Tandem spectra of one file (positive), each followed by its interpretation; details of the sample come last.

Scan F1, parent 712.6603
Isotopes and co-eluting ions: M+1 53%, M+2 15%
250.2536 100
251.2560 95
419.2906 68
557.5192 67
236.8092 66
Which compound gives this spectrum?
Unassigned. Retention 18.6 min. CE 30.

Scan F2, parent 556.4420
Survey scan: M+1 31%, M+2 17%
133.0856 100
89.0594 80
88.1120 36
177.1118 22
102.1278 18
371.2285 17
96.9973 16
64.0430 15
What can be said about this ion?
The ion is C28H62NO9+. Retention 18.6 min. CE 30.
Peaks: 177.1118 C8H17O4+ | 133.0856 C6H13O3+ | 89.0594 C4H9O2+

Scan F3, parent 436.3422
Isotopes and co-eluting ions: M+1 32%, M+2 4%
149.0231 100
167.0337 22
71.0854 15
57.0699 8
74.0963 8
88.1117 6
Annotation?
Ion C26H46NO4+, likely [M+NH4]+ of C26H42O4; structure open. Class: Benzene and substituted derivatives. Retention 18.6 min. CE 30.
Structure candidates for C26H42O4 [M+NH4]+, most likely first: 0.11 Dinonyl phthalate, CCCCCCCCCOC(=O)c1ccccc1C(=O)OCCCCCCCCC | 0.05 Octyl decyl phthalate, CCCCCCCCCCOC(=O)c1ccccc1C(=O)OCCCCCCCC | 0.04 1-O-heptyl 2-O-undecyl benzene-1,2-dicarboxylate, CCCCCCCCCCCOC(=O)c1ccccc1C(=O)OCCCCCCC | 0.03 bis(2-ethylheptyl) benzene-1,2-dicarboxylate, CCCCCC(CC)COC(=O)c1ccccc1C(=O)OCC(CC)CCCCC | 0.77 something else
Peaks: 167.0337 C8H7O4+ | 149.0231 C8H5O3+ | 71.0854 C5H11+ | 57.0699 C4H9+

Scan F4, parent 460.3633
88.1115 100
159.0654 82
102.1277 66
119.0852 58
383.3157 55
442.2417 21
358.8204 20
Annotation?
The ion is C25H50NO6+. Retention 18.6 min. CE 30.
Peaks: 383.3157 C23H43O4+ (loss of C2H7NO2) | 159.0654 C7H11O4+ | 119.0852 C9H11+

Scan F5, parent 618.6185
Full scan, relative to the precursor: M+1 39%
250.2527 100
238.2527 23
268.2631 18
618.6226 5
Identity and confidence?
The ion is C41H80NO2+. Class: Sphingolipids. Retention 18.6 min. CE 30.
Peaks: 618.6226 precursor | 268.2631 C17H34NO+ | 250.2527 C17H32N+ | 238.2527 C16H32N+

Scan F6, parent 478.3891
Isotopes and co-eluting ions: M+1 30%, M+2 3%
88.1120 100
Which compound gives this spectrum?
The ion is C29H52NO4+. Retention 18.6 min. CE 30.
Peaks: 88.1120 C5H14N+

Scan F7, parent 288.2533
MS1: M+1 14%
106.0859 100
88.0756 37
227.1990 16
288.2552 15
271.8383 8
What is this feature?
Lauryl diethanolamide, CCCCCCCCCCCC(=O)N(CCO)CCO or a close isomer (C16H33NO3, [M+H]+). Retention 18.6 min. CE 30.
Structure candidates for C16H33NO3 [M+H]+, most likely first: 0.16 Lauryl diethanolamide, CCCCCCCCCCCC(=O)N(CCO)CCO | 0.84 something else
Peaks: 288.2552 precursor | 106.0859 C4H12NO2+ | 88.0756 C4H10NO+

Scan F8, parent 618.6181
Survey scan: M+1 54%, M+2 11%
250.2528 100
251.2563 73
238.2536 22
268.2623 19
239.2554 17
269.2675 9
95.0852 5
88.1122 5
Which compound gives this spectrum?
[M+H-H2O]+ of Cer 41:1;O2, C41H81NO3. Retention 18.6 min. CE 30.
Peaks: 268.2623 C17H34NO+ | 250.2528 C17H32N+ | 95.0852 C7H11+ | 88.1122 C5H14N+

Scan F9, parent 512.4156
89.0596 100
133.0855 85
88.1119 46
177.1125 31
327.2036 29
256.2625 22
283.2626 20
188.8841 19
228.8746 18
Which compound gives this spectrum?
The ion is C26H58NO8+. Retention 18.6 min. CE 30.
Peaks: 256.2625 C16H34NO+ | 177.1125 C8H17O4+ | 133.0855 C6H13O3+ | 89.0596 C4H9O2+

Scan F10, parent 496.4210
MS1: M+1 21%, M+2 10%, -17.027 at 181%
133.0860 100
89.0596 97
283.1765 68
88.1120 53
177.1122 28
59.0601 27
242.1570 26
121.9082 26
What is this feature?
The ion is C26H58NO7+. Retention 18.6 min. CE 30.

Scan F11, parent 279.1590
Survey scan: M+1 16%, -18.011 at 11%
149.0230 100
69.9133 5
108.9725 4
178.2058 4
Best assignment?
The ion is C16H23O4+. Retention 18.6 min. CE 30.
Structure candidates for C16H22O4 [M+H]+, most likely first: 0.26 Dibutyl phthalate, CCCCOC(=O)c1ccccc1C(=O)OCCCC | 0.06 Diisobutyl phthalate, CC(C)COC(=O)c1ccccc1C(=O)OCC(C)C | 0.05 Octyl hydrogen phthalate, CCCCCCCCOC(=O)c1ccccc1C(=O)O | 0.63 something else
Peaks: 149.0230 C8H5O3+

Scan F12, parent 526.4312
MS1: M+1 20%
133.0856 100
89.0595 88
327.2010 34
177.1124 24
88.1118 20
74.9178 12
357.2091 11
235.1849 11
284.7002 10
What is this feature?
Ion C27H60NO8+, likely [M+NH4]+ of C27H56O8; structure open. Retention 18.6 min. CE 30.
Structure candidates for C27H56O8 [M+NH4]+, most likely first: 0.19 CCCCCCCCCCCCCOCCOCCOCCOCCOCCOCCOCCO | 0.10 CCCCCCCCCCCC(C)OCCOCCOCCOCCOCCOCCOCCO (in silico) | 0.71 something else
Peaks: 327.2010 C14H31O8+

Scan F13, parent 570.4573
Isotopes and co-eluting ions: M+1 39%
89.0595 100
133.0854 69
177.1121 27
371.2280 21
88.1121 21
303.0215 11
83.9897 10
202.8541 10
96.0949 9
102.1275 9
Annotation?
The ion is C29H64NO9+. Class: Organooxygen compounds. Retention 18.6 min. CE 30.
Peaks: 371.2280 C16H35O9+ | 177.1121 C8H17O4+ | 133.0854 C6H13O3+ | 89.0595 C4H9O2+

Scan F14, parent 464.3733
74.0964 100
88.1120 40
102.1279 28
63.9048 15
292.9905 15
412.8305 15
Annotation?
The ion is C28H50NO4+. Retention 18.6 min. CE 30.
Peaks: 102.1279 C6H16N+ | 88.1120 C5H14N+ | 74.0964 C4H12N+

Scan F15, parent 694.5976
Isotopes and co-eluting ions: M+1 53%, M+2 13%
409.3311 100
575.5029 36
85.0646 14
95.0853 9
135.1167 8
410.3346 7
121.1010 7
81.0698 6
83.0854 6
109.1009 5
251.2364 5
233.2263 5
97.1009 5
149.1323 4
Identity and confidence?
Ion C42H80NO6+, likely [M+NH4]+ of C42H76O6; structure open. Retention 18.6 min. CE 30.
Peaks: 575.5029 C37H67O4+ | 409.3311 C25H45O4+ | 251.2364 C17H31O+ | 233.2263 C17H29+ | 149.1323 C11H17+ | 135.1167 C10H15+ | 121.1010 C9H13+ | 109.1009 C8H13+ | 97.1009 C7H13+ | 95.0853 C7H11+ | 85.0646 C5H9O+ | 83.0854 C6H11+ | 81.0698 C6H9+

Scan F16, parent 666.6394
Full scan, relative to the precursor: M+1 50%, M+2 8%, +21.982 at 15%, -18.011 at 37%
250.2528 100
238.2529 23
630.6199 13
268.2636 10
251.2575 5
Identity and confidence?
The ion is C42H84NO4+. Class: Sphingolipids. Retention 18.6 min. CE 30.
Peaks: 268.2636 C17H34NO+ | 250.2528 C17H32N+ | 238.2529 C16H32N+

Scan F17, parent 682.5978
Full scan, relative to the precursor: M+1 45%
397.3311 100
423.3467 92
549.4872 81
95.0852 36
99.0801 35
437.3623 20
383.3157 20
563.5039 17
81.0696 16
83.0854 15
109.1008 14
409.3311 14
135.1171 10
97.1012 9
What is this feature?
Lipid: TG 38:1 (C41H76O6, [M+NH4]+). Retention 18.6 min. CE 30.
Peaks: 563.5039 C36H67O4+ | 549.4872 C35H65O4+ | 437.3623 C27H49O4+ | 423.3467 C26H47O4+ | 409.3311 C25H45O4+ | 397.3311 C24H45O4+ | 383.3157 C23H43O4+ | 135.1171 C10H15+ | 109.1008 C8H13+ | 99.0801 C6H11O+ | 97.1012 C7H13+ | 95.0852 C7H11+ | 83.0854 C6H11+ | 81.0696 C6H9+

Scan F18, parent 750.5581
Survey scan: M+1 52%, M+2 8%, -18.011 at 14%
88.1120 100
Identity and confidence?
No confident match or formula. Retention 18.7 min. CE 30.

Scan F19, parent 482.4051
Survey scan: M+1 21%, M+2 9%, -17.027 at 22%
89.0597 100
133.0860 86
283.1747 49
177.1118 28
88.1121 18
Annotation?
Ion C25H56NO7+, likely [M+NH4]+ of C25H52O7; structure open. Class: Organooxygen compounds. Retention 18.7 min. CE 30.
Structure candidates for C25H52O7 [M+NH4]+, most likely first: 0.28 CCCCCCCCCCCCCOCCOCCOCCOCCOCCOCCO | 0.06 CCCCCCCCCCCC(C)OCCOCCOCCOCCOCCOCCO (in silico) | 0.66 something else
Peaks: 283.1747 C12H27O7+

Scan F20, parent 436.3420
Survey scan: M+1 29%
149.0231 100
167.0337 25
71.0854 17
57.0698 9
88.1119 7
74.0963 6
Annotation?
Ion C26H46NO4+, likely [M+NH4]+ of C26H42O4; structure open. Class: Benzene and substituted derivatives. Retention 18.7 min. CE 30.
Peaks: 167.0337 C8H7O4+ | 149.0231 C8H5O3+ | 71.0854 C5H11+ | 57.0698 C4H9+

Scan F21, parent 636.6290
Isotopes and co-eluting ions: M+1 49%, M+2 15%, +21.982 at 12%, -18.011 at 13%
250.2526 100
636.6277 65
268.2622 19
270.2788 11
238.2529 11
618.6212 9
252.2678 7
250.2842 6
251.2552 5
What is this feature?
The ion is C41H82NO3+. Retention 18.7 min. CE 30.
Peaks: 636.6277 precursor | 270.2788 C17H36NO+ | 268.2622 C17H34NO+ | 252.2678 C17H34N+ | 250.2526 C17H32N+ | 238.2529 C16H32N+

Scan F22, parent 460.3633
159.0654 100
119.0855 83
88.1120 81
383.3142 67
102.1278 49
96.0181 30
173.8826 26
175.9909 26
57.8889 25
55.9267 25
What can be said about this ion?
The ion is C25H50NO6+. Retention 18.7 min. CE 30.
Peaks: 383.3142 C23H43O4+ (loss of C2H7NO2) | 159.0654 C7H11O4+ | 119.0855 C9H11+

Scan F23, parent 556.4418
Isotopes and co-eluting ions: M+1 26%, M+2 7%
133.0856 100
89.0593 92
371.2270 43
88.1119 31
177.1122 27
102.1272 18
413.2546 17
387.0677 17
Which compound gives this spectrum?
The ion is C28H62NO9+. Retention 18.7 min. CE 30.
Peaks: 371.2270 C16H35O9+ | 177.1122 C8H17O4+ | 133.0856 C6H13O3+ | 89.0593 C4H9O2+

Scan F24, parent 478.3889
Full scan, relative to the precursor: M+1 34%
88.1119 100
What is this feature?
The ion is C29H52NO4+. Class: Steroids and steroid derivatives. Retention 18.7 min. CE 30.
Peaks: 88.1119 C5H14N+

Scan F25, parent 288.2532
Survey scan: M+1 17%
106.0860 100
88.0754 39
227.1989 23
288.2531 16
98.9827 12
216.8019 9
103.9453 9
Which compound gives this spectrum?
Lauryl diethanolamide, CCCCCCCCCCCC(=O)N(CCO)CCO or a close isomer (C16H33NO3, [M+H]+). Class: Fatty Acyls. Retention 18.7 min. CE 30.
Structure candidates for C16H33NO3 [M+H]+, most likely first: 0.16 Lauryl diethanolamide, CCCCCCCCCCCC(=O)N(CCO)CCO | 0.84 something else
Peaks: 288.2531 precursor | 106.0860 C4H12NO2+ | 88.0754 C4H10NO+

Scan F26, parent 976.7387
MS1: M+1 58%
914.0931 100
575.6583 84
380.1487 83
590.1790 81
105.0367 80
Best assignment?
Unknown. Retention 18.7 min. CE 30.

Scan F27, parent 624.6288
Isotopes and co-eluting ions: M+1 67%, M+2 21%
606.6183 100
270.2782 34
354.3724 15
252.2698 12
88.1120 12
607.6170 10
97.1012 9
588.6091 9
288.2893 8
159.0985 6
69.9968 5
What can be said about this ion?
Ion C40H82NO3+, likely [M+H]+ of C40H81NO3; structure open. Retention 18.7 min. CE 30.
Peaks: 606.6183 C40H80NO2+ (loss of H2O) | 354.3724 C23H48NO+ | 288.2893 C17H38NO2+ | 270.2782 C17H36NO+ | 97.1012 C7H13+ | 88.1120 C5H14N+

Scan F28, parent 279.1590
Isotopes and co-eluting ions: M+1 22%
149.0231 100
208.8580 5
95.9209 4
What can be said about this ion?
The ion is C16H23O4+. Class: Benzene and substituted derivatives. Retention 18.7 min. CE 30.
Structure candidates for C16H22O4 [M+H]+, most likely first: 0.26 Dibutyl phthalate, CCCCOC(=O)c1ccccc1C(=O)OCCCC | 0.05 Octyl hydrogen phthalate, CCCCCCCCOC(=O)c1ccccc1C(=O)O | 0.05 Diisobutyl phthalate, CC(C)COC(=O)c1ccccc1C(=O)OCC(C)C | 0.64 something else
Peaks: 149.0231 C8H5O3+

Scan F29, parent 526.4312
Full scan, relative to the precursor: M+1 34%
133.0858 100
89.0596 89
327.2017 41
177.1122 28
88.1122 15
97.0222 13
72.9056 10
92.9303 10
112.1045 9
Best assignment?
Ion C27H60NO8+, likely [M+NH4]+ of C27H56O8; structure open. Class: Organooxygen compounds. Retention 18.7 min. CE 30.
Structure candidates for C27H56O8 [M+NH4]+, most likely first: 0.19 CCCCCCCCCCCCCOCCOCCOCCOCCOCCOCCOCCO | 0.10 CCCCCCCCCCCC(C)OCCOCCOCCOCCOCCOCCOCCO (in silico) | 0.71 something else
Peaks: 327.2017 C14H31O8+

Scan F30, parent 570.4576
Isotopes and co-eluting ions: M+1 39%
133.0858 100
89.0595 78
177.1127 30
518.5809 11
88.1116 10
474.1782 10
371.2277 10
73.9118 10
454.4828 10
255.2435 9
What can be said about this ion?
Ion C29H64NO9+, likely [M+NH4]+ of C29H60O9; structure open. Retention 18.7 min. CE 30.
Structure candidates for C29H60O9 [M+NH4]+, most likely first: 0.26 CCCCCCCCCCCC(C)OCCOCCOCCOCCOCCOCCOCCOCCO | 0.14 CCCCCCCCCCCCCOCCOCCOCCOCCOCCOCCOCCOCCO | 0.04 CCCCCCCCCCC(CC)OCCOCCOCCOCCOCCOCCOCCOCCO (in silico) | 0.03 CCCCCCC(CCCCCC)OCCOCCOCCOCCOCCOCCOCCOCCO (in silico) | 0.53 something else
Peaks: 371.2277 C16H35O9+ | 177.1127 C8H17O4+ | 133.0858 C6H13O3+ | 89.0595 C4H9O2+

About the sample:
Sample origin: Caenorhabditis elegans
MS platform: Thermo Orbitrap ID-X Tribrid
Run details: method: positive mode lipidomics, C18; material: whole worms (day 1 adults); genotype: wild type; time: day 1 adult; medium: NGM plates with OP50, 51 mM NaCl; sample source: C.Elegans tissue
Data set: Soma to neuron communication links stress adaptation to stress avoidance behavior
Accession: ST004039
